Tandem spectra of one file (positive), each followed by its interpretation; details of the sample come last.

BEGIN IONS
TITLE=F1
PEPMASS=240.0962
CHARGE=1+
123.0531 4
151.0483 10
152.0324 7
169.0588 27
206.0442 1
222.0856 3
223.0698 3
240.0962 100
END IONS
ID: Alanyl-l-glutamine, CC(N)C(=O)NC(CCC(N)=O)C(=O)O or a close isomer (C8H15N3O4, [M+Na]+). Class: Carboxylic acids and derivatives. (p = 0.97). Observed at 8.9 min. Energy setting: 30.
Peaks:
- 123.0531 C4H8N2NaO+ (loss of C4H7NO3)
- 151.0483 C5H8N2NaO2+ (loss of C3H7NO2)
- 152.0324 C5H7NNaO3+ (loss of C3H8N2O)
- 169.0588 C5H10N2NaO3+ (loss of C3H5NO)
- 222.0856 C8H13N3NaO3+ (loss of H2O)
- 223.0698 C8H12N2NaO4+ (loss of NH3)
- 240.0962 C8H15N3NaO4+ (precursor)
Possible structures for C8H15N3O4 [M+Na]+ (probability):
- 0.97 Alanyl-l-glutamine, CC(N)C(=O)NC(CCC(N)=O)C(=O)O
- 0.03 not listed

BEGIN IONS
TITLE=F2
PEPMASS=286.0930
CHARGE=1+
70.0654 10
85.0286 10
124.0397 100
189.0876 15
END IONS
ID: Composition C12H16NO7+; not identified further. (p = 1.00). Observed at 8.9 min. Energy setting: 30.
Peaks:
- 70.0654 C4H8N+
- 85.0286 C4H5O2+
- 124.0397 C6H6NO2+ (loss of C6H10O5)

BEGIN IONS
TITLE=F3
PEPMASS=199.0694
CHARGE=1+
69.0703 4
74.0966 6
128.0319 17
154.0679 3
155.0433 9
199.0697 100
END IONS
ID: Ion C6H12N2NaO4+, likely [M+Na]+ of C6H12N2O4; structure open. (p = 0.97). Observed at 8.9 min. Energy setting: 30.
Peaks:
- 69.0703 C5H9+ (loss of CH3N2NaO4)
- 74.0966 C4H12N+ (loss of C2NNaO4)
- 128.0319 C3H7NNaO3+ (loss of C3H5NO)
- 155.0433 C4H8N2NaO3+ (loss of C2H4O)
- 199.0697 C6H12N2NaO4+ (precursor)

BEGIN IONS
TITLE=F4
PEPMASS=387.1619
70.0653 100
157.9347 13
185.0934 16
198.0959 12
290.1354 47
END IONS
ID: No confident match or formula. Observed at 9.0 min. Energy setting: 30.

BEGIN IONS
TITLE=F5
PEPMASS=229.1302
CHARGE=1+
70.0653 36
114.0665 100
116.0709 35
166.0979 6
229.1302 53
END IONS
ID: [M+H]+, C9H16N4O3, CC1N=C(NCCCC(N)C(=O)O)NC1=O, N(delta)-(5-Methyl-4-oxo-2-imidazolin-2-yl)ornithine [level 2] Ambiguous: Cc1[nH]c(NCCCC(N)C(=O)O)nc1O fits too. Class: Carboxylic acids and derivatives. Observed at 9.0 min. Energy setting: 30.
Peaks:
- 70.0653 C4H8N+ (loss of C5H9N3O3)
- 114.0665 C4H8N3O+ (loss of C5H9NO2)
- 116.0709 C5H10NO2+ (loss of C4H7N3O)
- 166.0979 C8H12N3O+ (loss of CH5NO2)
- 229.1302 C9H17N4O3+ (precursor)

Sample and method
Mass spectrometer: Thermo Q Exactive Plus Orbitrap
This injection: method: HILIC, positive mode; run type: pooled QC; material: Jejunum
Project: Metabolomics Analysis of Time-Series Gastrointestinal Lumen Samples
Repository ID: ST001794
